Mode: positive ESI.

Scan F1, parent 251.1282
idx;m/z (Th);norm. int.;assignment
1;105.0699;12;C8H9+
2;121.0283;12;C7H5O2+
3;137.0961;10;C9H13O+
4;145.1012;22;C11H13+
5;147.1168;53;C11H15+
6;149.0597;100;C9H9O2+
7;163.1117;12;C11H15O+ (loss of C3H4O3)
8;175.1117;12;C12H15O+ (loss of C2H4O3)
9;187.1480;14;
10;205.1224;91;C13H17O2+ (loss of CH2O2)
11;205.1584;48;
12;233.1173;68;C14H17O3+ (loss of H2O)
13;233.1537;38;
14;251.1260;11;C14H19O4+ precursor
Assignment: C14H19O4+; most likely C14H18O4 as [M+H]+. No structure assigned. It comes off at 8.1 min.

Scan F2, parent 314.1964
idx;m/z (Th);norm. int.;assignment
1;81.0701;4;C6H9+
2;109.0648;31;C7H9O+
3;109.1011;3;
4;111.0441;4;C6H7O2+
5;113.0597;6;C6H9O2+
6;123.0804;8;
7;127.0753;3;
8;151.0754;3;
9;169.0859;100;C9H13O3+
10;251.1642;5;C15H23O3+ (loss of CH5NO2)
11;261.1850;4;
12;279.1590;6;C16H23O4+ (loss of H2O + NH3)
13;279.1951;3;
14;297.1699;11;C16H25O5+ (loss of NH3)
Assignment: C16H28NO5+; most likely C16H24O5 as [M+NH4]+. No structure assigned. It comes off at 8.1 min.

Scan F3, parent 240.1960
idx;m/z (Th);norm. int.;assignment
1;81.0701;39;C6H9+
2;83.0856;27;C6H11+
3;93.0699;22;C7H9+
4;95.0855;59;C7H11+
5;107.0855;32;C8H11+
6;109.1012;28;C8H13+
7;121.1011;41;
8;135.1167;22;C10H15+
9;162.1361;24;
10;163.1482;30;C12H19+ (loss of C2H7NO2)
11;177.1636;23;C13H21+ (loss of CH5NO2)
12;180.1469;36;
13;194.1902;63;C13H24N+ (loss of CH2O2)
14;240.1963;100;C14H26NO2+ precursor
Assignment: The ion is C14H26NO2+. It comes off at 8.1 min.

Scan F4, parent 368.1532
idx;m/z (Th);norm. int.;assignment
1;93.0699;10;C7H9+
2;95.0855;6;C7H11+
3;109.1012;42;C8H13+
4;132.0114;17;C4H6NO2S+
5;137.0961;12;C9H13O+
6;152.0164;7;C7H6NOS+
7;158.0270;7;C6H8NO2S+
8;170.0271;19;C7H8NO2S+
9;186.0583;13;C8H12NO2S+
10;198.0219;100;C8H8NO3S+
11;216.0327;17;C8H10NO4S+
12;322.1472;30;C17H24NO3S+ (loss of CH2O2)
13;350.1422;43;C18H24NO4S+ (loss of H2O)
14;368.1534;19;C18H26NO5S+ precursor
Assignment: C18H26NO5S+; most likely C18H25NO5S as [M+H]+. No structure assigned. It comes off at 8.0 min.

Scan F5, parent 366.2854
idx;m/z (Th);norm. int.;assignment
1;81.0701;16;C6H9+
2;97.0649;10;C6H9O+
3;99.0441;7;C5H7O2+
4;99.0805;39;C6H11O+
5;101.0962;12;C6H13O+
6;115.0754;37;C6H11O2+
7;117.0911;23;C6H13O2+
8;157.1225;100;C9H17O2+
9;175.1329;9;C9H19O3+
10;215.1635;7;
11;313.1794;8;
12;331.1910;9;
13;349.2020;6;
14;349.2588;21;C18H37O6+ (loss of NH3)
Assignment: C18H40NO6+; most likely C18H36O6 as [M+NH4]+. No structure assigned. It comes off at 8.3 min.
Structure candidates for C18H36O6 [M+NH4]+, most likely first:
CC1COC(C)COC(C)COC(C)COC(C)COC(C)CO1, p=7%
1,5,9,13,17,21-hexaoxacyclotetracosane, C1COCCCOCCCOCCCOCCCOCCCOC1, p=4%
C=CCOCC(C)OCC(C)OCC(C)OCC(C)OCC(C)O, p=4%
not listed, p=85%

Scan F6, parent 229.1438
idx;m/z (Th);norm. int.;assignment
1;81.0701;7;C6H9+
2;91.0543;16;C7H7+
3;105.0699;10;C8H9+
4;107.0855;12;C8H11+
5;109.1012;20;C8H13+
6;119.0855;7;C9H11+
7;123.1168;7;C9H15+
8;133.1011;98;
9;151.1118;56;C10H15O+ (loss of C2H6O3)
10;161.0961;27;C11H13O+ (loss of CH8O3)
11;179.1067;28;C11H15O2+ (loss of CH6O2)
12;197.1172;9;C11H17O3+ (loss of CH4O)
13;211.1325;13;C12H19O3+ (loss of H2O)
14;215.1279;100;C11H19O4+ (loss of CH2)
Assignment: C12H21O4+; most likely C12H20O4 as [M+H]+. No structure assigned. It comes off at 8.0 min.

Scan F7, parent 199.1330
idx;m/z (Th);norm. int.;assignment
1;79.0544;31;C6H7+
2;81.0700;49;C6H9+
3;83.0493;15;C5H7O+
4;93.0699;69;C7H9+
5;95.0855;31;C7H11+
6;97.0648;28;C6H9O+
7;97.1012;36;C7H13+
8;107.0855;19;C8H11+ (loss of C3H8O3)
9;111.1168;15;C8H15+ (loss of C3H4O3)
10;121.1012;100;
11;131.0855;14;C10H11+ (loss of CH8O3)
12;139.1117;52;C9H15O+ (loss of C2H4O2)
13;149.0961;9;C10H13O+ (loss of CH6O2)
14;158.1540;39;
Assignment: The ion is C11H19O3+. It comes off at 8.0 min.

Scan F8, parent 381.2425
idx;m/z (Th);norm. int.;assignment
1;95.0491;21;C6H7O+
2;105.0698;11;C8H9+
3;119.0854;11;C9H11+
4;131.0854;9;C10H11+
5;133.1010;10;
6;145.1010;15;C11H13+
7;147.0802;12;C10H11O+
8;151.0753;14;C9H11O2+
9;157.1011;10;C12H13+
10;161.0960;16;C11H13O+
11;165.0909;8;C10H13O2+
12;173.0959;31;C12H13O+
13;201.1271;9;C14H17O+
14;381.2422;100;C25H33O3+ precursor
Assignment: The ion is C25H33O3+. It comes off at 8.2 min.

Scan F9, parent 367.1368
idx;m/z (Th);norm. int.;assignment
1;85.0649;8;C5H9O+
2;93.0699;8;C7H9+
3;95.0856;8;C7H11+
4;99.0440;16;C5H7O2+
5;107.0855;11;C8H11+
6;109.0648;11;C7H9O+
7;123.0804;13;
8;125.0961;8;C8H13O+
9;195.0627;23;C8H12NaO4+
10;205.1225;11;C13H17O2+
11;281.0996;28;C12H18NaO6+ (loss of C4H6O2)
12;331.1885;9;
13;349.2014;9;
14;367.1346;100;C16H24NaO8+ precursor
Assignment: The ion is C16H24NaO8+. It comes off at 8.2 min.

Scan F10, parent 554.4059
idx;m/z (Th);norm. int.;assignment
1;95.0856;9;C7H11+
2;138.0914;3;C8H12NO+
3;147.1168;3;C11H15+
4;156.1021;12;C8H14NO2+
5;238.1803;9;C14H24NO2+
6;294.2065;5;C17H28NO3+
7;312.2171;15;C17H30NO4+
8;444.3476;9;C28H46NO3+
9;462.3582;8;C28H48NO4+ (loss of C3H8O3)
10;480.3689;5;C28H50NO5+ (loss of C3H6O2)
11;500.3744;7;C31H50NO4+ (loss of 3 H2O)
12;518.3842;16;C31H52NO5+ (loss of 2 H2O)
13;536.3950;21;C31H54NO6+ (loss of H2O)
14;554.4056;100;C31H56NO7+ precursor
Assignment: C31H56NO7+; most likely C31H55NO7 as [M+H]+. No structure assigned. It comes off at 8.5 min.

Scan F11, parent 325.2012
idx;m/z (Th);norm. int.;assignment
1;95.0855;40;C7H11+
2;97.0649;50;C6H9O+
3;99.0441;30;C5H7O2+
4;107.0855;33;C8H11+
5;109.1012;35;C8H13+
6;111.0804;40;C7H11O+
7;113.0597;65;C6H9O2+
8;119.0856;30;C9H11+
9;121.1011;32;
10;123.0804;100;
11;137.0962;35;C9H13O+
12;139.0753;63;C8H11O2+
13;179.1068;38;C11H15O2+
14;289.1414;39;
Assignment: Tentative composition C18H29O5+. It comes off at 8.4 min.

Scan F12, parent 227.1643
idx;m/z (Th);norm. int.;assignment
1;81.0700;28;C6H9+
2;91.0542;19;C7H7+
3;95.0855;17;C7H11+
4;97.0648;22;C6H9O+
5;107.0855;29;C8H11+
6;111.0804;18;C7H11O+
7;125.0960;26;C8H13O+
8;131.0855;23;C10H11+ (loss of C3H12O3)
9;133.1010;100;
10;149.1324;22;C11H17+ (loss of C2H6O3)
11;163.1480;20;C12H19+ (loss of CH2O2 + H2O)
12;173.1324;87;C13H17+ (loss of 3 H2O)
13;191.1429;37;C13H19O+ (loss of 2 H2O)
14;209.1535;78;C13H21O2+ (loss of H2O)
Assignment: The ion is C13H23O3+. It comes off at 8.2 min.

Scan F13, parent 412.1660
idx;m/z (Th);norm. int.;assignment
1;91.0543;4;C7H7+
2;95.0490;3;
3;99.0441;4;
4;107.0492;40;C7H7O+
5;109.0648;9;
6;127.0753;3;
7;165.0912;3;
8;200.0818;14;C11H10N3O+
9;261.1025;7;C17H13N2O+
10;278.1288;77;C17H16N3O+
11;288.1129;10;C18H14N3O+
12;377.1951;3;
13;394.1542;3;C25H20N3O2+ (loss of H2O)
14;412.1654;100;C25H22N3O3+ precursor
Assignment: Tentative: Coelenteramide (C25H21N3O3, [M+H]+), OC(Cc1ccc(O)cc1)=Nc1ncc(-c2ccc(O)cc2)nc1Cc1ccccc1, or a close isomer. Belongs to Benzenoids > Benzene and substituted derivatives. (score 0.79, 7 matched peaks). It comes off at 8.0 min.

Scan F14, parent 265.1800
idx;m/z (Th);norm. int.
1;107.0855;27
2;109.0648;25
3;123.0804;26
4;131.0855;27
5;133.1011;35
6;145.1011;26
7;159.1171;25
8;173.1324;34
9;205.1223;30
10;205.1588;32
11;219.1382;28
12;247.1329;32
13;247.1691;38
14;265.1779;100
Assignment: Not annotated. It comes off at 8.2 min.

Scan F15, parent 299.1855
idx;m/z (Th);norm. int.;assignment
1;81.0337;27;C5H5O+
2;83.0493;29;C5H7O+
3;95.0856;35;C7H11+
4;111.0441;60;C6H7O2+
5;123.0805;30;
6;123.1168;27;C9H15+
7;137.0961;80;C9H13O+
8;141.0546;85;C7H9O3+
9;151.1118;40;C10H15O+
10;169.1223;77;C10H17O2+
11;179.1067;100;C11H15O2+
12;181.1586;40;C12H21O+
13;197.1170;51;C11H17O3+
14;249.1486;31;C15H21O3+ (loss of CH6O2)
Assignment: The ion is C16H27O5+. It comes off at 8.4 min.

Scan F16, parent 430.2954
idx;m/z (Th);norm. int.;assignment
1;81.0700;13;C6H9+
2;93.0699;18;C7H9+
3;95.0492;23;C6H7O+
4;95.0855;14;C7H11+
5;96.0808;94;C6H10N+
6;107.0855;17;C8H11+
7;109.0648;26;C7H9O+
8;112.0757;86;C6H10NO+
9;119.0855;15;C9H11+
10;121.0648;13;C8H9O+
11;121.1011;12;
12;145.1010;13;C11H13+
13;163.1118;19;C11H15O+
14;430.2957;100;C26H40NO4+ precursor
Assignment: The ion is C26H40NO4+. It comes off at 8.3 min.

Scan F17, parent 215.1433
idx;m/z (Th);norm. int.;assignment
1;81.0700;13;C6H9+
2;95.0492;10;C6H7O+
3;95.0856;22;C7H11+
4;109.1011;10;C8H13+
5;119.0855;13;C9H11+ (loss of C6H8O)
6;123.0804;10;
7;145.1011;18;C11H13+ (loss of C4H6O)
8;157.1012;21;C12H13+ (loss of C3H6O)
9;159.0805;16;C11H11O+ (loss of C4H8)
10;173.0961;11;C12H13O+ (loss of C3H6)
11;182.1090;12;C14H14+•
12;187.1480;9;C14H19+ (loss of CO)
13;197.1324;28;C15H17+ (loss of H2O)
14;215.1434;100;C15H19O+ precursor
Assignment: The ion is C15H19O+. Likely class: Prenol lipids. It comes off at 8.4 min.

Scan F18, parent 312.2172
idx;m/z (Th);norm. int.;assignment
1;107.0855;23;C8H11+
2;121.1011;24;
3;123.0804;25;
4;137.0961;25;C9H13O+
5;147.1168;27;C11H15+
6;149.0961;44;C10H13O+
7;165.1274;39;C11H17O+
8;193.1223;24;C12H17O2+
9;221.1173;23;
10;231.1743;25;C16H23O+ (loss of CH7NO3)
11;249.1849;100;C16H25O2+ (loss of CH5NO2)
12;267.1954;92;C16H27O3+ (loss of CH3NO)
13;277.1797;77;C17H25O3+ (loss of H2O + NH3)
14;295.1898;35;C17H27O4+ (loss of NH3)
Assignment: C17H30NO4+; most likely C17H26O4 as [M+NH4]+. No structure assigned. It comes off at 8.2 min.

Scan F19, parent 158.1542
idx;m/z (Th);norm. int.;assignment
1;81.0700;1;
2;86.0601;1;
3;88.0757;28;C4H10NO+ (loss of C5H10)
4;100.0757;1;
5;102.0913;13;C5H12NO+ (loss of C4H8)
6;116.1069;3;C6H14NO+ (loss of C3H6)
7;158.1539;100;C9H20NO+ precursor
Assignment: The ion is C9H20NO+. It comes off at 8.0 min.

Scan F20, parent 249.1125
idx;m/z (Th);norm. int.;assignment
1;115.1117;14;
2;117.0910;8;C6H13O2+
3;121.0284;25;C7H5O2+
4;147.0804;7;C10H11O+
5;149.0598;100;C9H9O2+
6;161.0961;6;C11H13O+ (loss of C3H4O3)
7;173.1536;8;
8;175.0755;6;C11H11O2+ (loss of C3H6O2)
9;175.1118;7;C12H15O+ (loss of C2H2O3)
10;189.0910;18;C12H13O2+ (loss of C2H4O2)
11;189.1272;6;
12;203.1065;7;C13H15O2+ (loss of CH2O2)
13;231.1379;10;
14;249.1117;9;C14H17O4+ precursor
Assignment: The ion is C14H17O4+. It comes off at 8.1 min.

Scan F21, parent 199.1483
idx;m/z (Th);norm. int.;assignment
1;81.0701;7;C6H9+
2;83.0857;9;C6H11+
3;93.0699;9;C7H9+
4;97.1012;15;C7H13+
5;105.0699;7;C8H9+ (loss of C7H10)
6;107.0856;15;C8H11+ (loss of C7H8)
7;119.0856;6;C9H11+ (loss of C6H8)
8;121.1012;10;
9;125.0961;21;
10;143.0856;34;C11H11+ (loss of C4H8)
11;156.0933;8;C12H12+•
12;157.1013;52;C12H13+ (loss of C3H6)
13;171.1168;14;C13H15+ (loss of C2H4)
14;199.1481;100;C15H19+ precursor
Assignment: The ion is C15H19+. It comes off at 8.0 min.

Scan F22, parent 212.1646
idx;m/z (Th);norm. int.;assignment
1;81.0701;31;C6H9+
2;83.0857;33;C6H11+
3;93.0699;28;C7H9+
4;95.0856;21;C7H11+
5;97.0648;17;C6H9O+
6;107.0856;30;C8H11+
7;111.0804;16;C7H11O+
8;121.1011;15;
9;135.1169;17;C10H15+ (loss of C2H7NO2)
10;149.1325;65;C11H17+ (loss of CH5NO2)
11;153.1274;14;C10H17O+ (loss of C2H5NO)
12;166.1590;87;C11H20N+ (loss of CH2O2)
13;167.1430;23;C11H19O+ (loss of CH3NO)
14;212.1644;100;C12H22NO2+ precursor
Assignment: The ion is C12H22NO2+. It comes off at 8.3 min.

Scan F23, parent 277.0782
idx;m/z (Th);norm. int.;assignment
1;107.0857;3;
2;119.0856;3;
3;123.0805;4;
4;125.0153;3;
5;159.1168;3;
6;165.0700;100;C13H9+
7;199.0309;15;C13H8Cl+ (loss of C6H6)
8;235.1328;3;
9;241.1013;23;C19H13+ (loss of HCl)
10;242.1090;24;C19H14+•
11;259.1330;3;
12;259.1696;3;
13;260.1573;4;
14;277.0781;80;C19H14Cl+ precursor
Assignment: The ion is C19H14Cl+. It comes off at 8.1 min.

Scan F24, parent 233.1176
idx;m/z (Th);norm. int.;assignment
1;95.0492;9;C6H7O+
2;105.0699;9;C8H9+
3;121.0284;20;C7H5O2+
4;123.0441;7;C7H7O2+
5;145.1012;13;C11H13+ (loss of C3H4O3)
6;149.0598;100;C9H9O2+ (loss of C5H8O)
7;163.1117;8;C11H15O+ (loss of C3H2O2)
8;173.0962;11;C12H13O+ (loss of C2H4O2)
9;173.1325;10;
10;175.1119;10;C12H15O+ (loss of C2H2O2)
11;205.1224;56;C13H17O2+ (loss of CO)
12;215.1073;8;C14H15O2+ (loss of H2O)
13;215.1430;11;
14;233.1172;26;C14H17O3+ precursor
Assignment: The ion is C14H17O3+. Likely class: Organooxygen compounds. It comes off at 8.1 min.

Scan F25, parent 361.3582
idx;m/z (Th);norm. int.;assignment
1;81.0701;40;C6H9+
2;84.0810;14;C5H10N+
3;95.0856;11;C7H11+
4;98.0965;8;C6H12N+
5;107.0856;3;C8H11+
6;109.1013;4;C8H13+
7;121.1012;5;
8;137.1326;6;C10H17+
9;138.1278;4;C9H16N+
10;140.1434;14;C9H18N+
11;149.1327;4;C11H17+
12;157.1701;8;C9H21N2+
13;290.2845;22;C20H36N+ (loss of C4H9N)
14;361.3580;100;C24H45N2+ precursor
Assignment: C24H45N2+; most likely C24H44N2 as [M+H]+. No structure assigned. It comes off at 8.5 min.
Structure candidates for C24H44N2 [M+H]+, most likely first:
CC(C)=CCCC(C)=CCCC(C)=CCN(CC=C(C)C)CCCCN (in silico), p=21%
not listed, p=79%

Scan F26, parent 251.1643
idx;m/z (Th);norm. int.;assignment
1;99.0440;66;
2;121.1011;21;
3;123.0804;30;
4;133.1011;26;
5;145.1012;20;C11H13+
6;147.1168;39;C11H15+
7;157.1012;24;C12H13+ (loss of C3H10O3)
8;173.1325;30;C13H17+ (loss of C2H6O3)
9;175.1117;65;C12H15O+ (loss of C3H8O2)
10;191.1430;26;C13H19O+ (loss of C2H4O2)
11;205.1588;24;C14H21O+ (loss of CH2O2)
12;215.1431;30;C15H19O+ (loss of 2 H2O)
13;233.1536;44;C15H21O2+ (loss of H2O)
14;251.1625;100;C15H23O3+ precursor
Assignment: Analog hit: parthenolide | C=C1C(=O)OC2C1CCC(C)=CCCC1(C)OC21 | [M+H]+ | delta +2.0157 | +H2. Formula C15H22O3, [M+H]+. The formula is firmer than the structure. It comes off at 8.2 min.

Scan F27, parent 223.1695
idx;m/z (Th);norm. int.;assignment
1;95.0856;36;C7H11+
2;107.0856;51;C8H11+
3;109.1012;57;C8H13+
4;119.0855;25;C9H11+
5;121.1012;39;
6;123.0805;24;
7;145.1012;100;C11H13+ (loss of C3H10O2)
8;147.1168;48;C11H15+ (loss of C3H8O2)
9;161.1327;23;C12H17+ (loss of C2H6O2)
10;163.1118;37;C11H15O+ (loss of C3H8O)
11;163.1482;58;C12H19+ (loss of C2H4O2)
12;187.1481;65;C14H19+ (loss of 2 H2O)
13;205.1588;61;C14H21O+ (loss of H2O)
14;223.1688;40;C14H23O2+ precursor
Assignment: C14H23O2+; most likely C14H22O2 as [M+H]+. No structure assigned. It comes off at 8.4 min.

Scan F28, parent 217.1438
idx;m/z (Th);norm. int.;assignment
1;79.0544;9;C6H7+
2;81.0700;24;C6H9+
3;93.0699;21;C7H9+
4;95.0855;12;C7H11+
5;97.0648;13;C6H9O+
6;97.1012;16;C7H13+
7;107.0855;10;C8H11+
8;111.1168;14;C8H15+
9;121.1011;80;
10;131.0855;12;C10H11+ (loss of CH10O4)
11;139.1116;100;C9H15O+ (loss of C2H6O3)
12;149.0961;20;C10H13O+ (loss of CH8O3)
13;159.1169;6;
14;217.1429;34;C11H21O4+ precursor
Assignment: [M+H]+, C11H20O4, COC(=O)CCCCCCCCC(=O)O, 10-Methoxy-10-oxodecanoic acid [level 2] Shorthand FA 10:1;O2 methyl ester. Belongs to Organic acids and derivatives > Hydroxy acids and derivatives. It comes off at 8.1 min.

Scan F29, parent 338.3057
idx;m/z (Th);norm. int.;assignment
1;84.0809;18;C5H10N+
2;85.0649;16;C5H9O+
3;100.0757;11;C5H10NO+
4;114.0914;17;C6H12NO+
5;138.1277;46;C9H16N+
6;166.1590;10;C11H20N+
7;168.1383;40;C10H18NO+
8;170.1539;17;C10H20NO+
9;214.1803;9;C12H24NO2+
10;238.2165;26;C15H28NO+
11;254.2115;14;C15H28NO2+ (loss of C6H12)
12;268.2271;48;C16H30NO2+ (loss of C5H10)
13;270.2428;24;C16H32NO2+ (loss of C5H8)
14;338.3053;100;C21H40NO2+ precursor
Assignment: The ion is C21H40NO2+. It comes off at 8.3 min.

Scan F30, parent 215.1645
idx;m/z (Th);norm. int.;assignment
1;81.0701;44;C6H9+
2;83.0857;33;C6H11+
3;87.0806;7;C5H11O+
4;93.0699;11;C7H9+
5;95.0856;100;C7H11+
6;97.1012;7;C7H13+
7;105.0699;8;C8H9+
8;109.1012;38;C8H13+
9;119.0855;7;C9H11+ (loss of C3H12O3)
10;121.1012;28;
11;133.1011;8;
12;151.1481;37;
13;161.1325;25;C12H17+ (loss of 3 H2O)
14;215.1641;54;C12H23O3+ precursor
Assignment: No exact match. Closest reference: 3-Hydroxydecanoic acid, CCCCCCCC(O)CC(=O)O ([M+H]+ 189.1485), shifted by +26.0157 (+C2H2). That gives C12H22O3 ([M+H]+). Treat the relationship as a lead only. It comes off at 8.3 min.

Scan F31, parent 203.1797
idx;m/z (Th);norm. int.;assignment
1;81.0700;12;C6H9+
2;93.0699;10;C7H9+
3;95.0855;32;C7H11+
4;105.0699;15;C8H9+ (loss of C7H14)
5;107.0855;20;C8H11+ (loss of C7H12)
6;109.1012;24;C8H13+ (loss of C7H10)
7;119.0855;15;C9H11+ (loss of C6H12)
8;121.1011;12;
9;123.1168;5;C9H15+ (loss of C6H8)
10;133.1011;14;
11;147.1168;27;C11H15+ (loss of C4H8)
12;161.1325;14;C12H17+ (loss of C3H6)
13;175.1481;8;C13H19+ (loss of C2H4)
14;203.1794;100;C15H23+ precursor
Assignment: The ion is C15H23+. It comes off at 8.4 min.

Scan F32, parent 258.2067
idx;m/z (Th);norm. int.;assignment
1;81.0700;7;C6H9+
2;83.0856;5;C6H11+
3;95.0855;14;C7H11+
4;97.1012;6;C7H13+
5;109.1012;5;C8H13+
6;121.1011;10;
7;135.1167;5;C10H15+
8;138.1277;5;C9H16N+
9;177.1637;11;C13H21+ (loss of CH7NO3)
10;194.1902;27;C13H24N+ (loss of CH2O2 + H2O)
11;195.1742;5;C13H23O+ (loss of CH5NO2)
12;212.2008;5;C13H26NO+ (loss of CH2O2)
13;222.1851;7;C14H24NO+ (loss of 2 H2O)
14;240.1958;100;C14H26NO2+ (loss of H2O)
Assignment: C14H28NO3+; most likely C14H27NO3 as [M+H]+. No structure assigned. Likely class: Fatty Acyls. It comes off at 8.1 min.
Structure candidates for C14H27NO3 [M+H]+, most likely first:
14-amino-14-oxotetradecanoic acid, NC(=O)CCCCCCCCCCCCC(=O)O (in silico), p=12%
14-amino-7-oxotetradecanoic acid, NCCCCCCCC(=O)CCCCCC(=O)O, p=6%
not listed, p=82%

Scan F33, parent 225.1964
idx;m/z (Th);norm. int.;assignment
1;81.0700;8;C6H9+
2;93.0699;6;C7H9+
3;95.0855;6;C7H11+
4;96.0807;5;C6H10N+
5;107.0855;8;C8H11+
6;110.0964;8;C7H12N+
7;121.1011;7;
8;124.1120;13;C8H14N+
9;138.1276;9;C9H16N+ (loss of C4H9NO)
10;163.1481;9;C12H19+ (loss of CH6N2O)
11;180.1745;100;C12H22N+ (loss of CH3NO)
12;190.1589;5;C13H20N+ (loss of H2O + NH3)
13;208.1694;11;C13H22NO+ (loss of NH3)
14;225.1961;5;C13H25N2O+ precursor
Assignment: The ion is C13H25N2O+. It comes off at 8.2 min.

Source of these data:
Source given for the study: environmental samples
Instrument: Q Exactive
Preparation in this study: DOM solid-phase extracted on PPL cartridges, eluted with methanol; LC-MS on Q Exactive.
Extract: PPL solid-phase extraction, methanol
Material: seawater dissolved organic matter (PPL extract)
Setting: water depth 2 m
Dataset: DOM - Patagonia Fjord
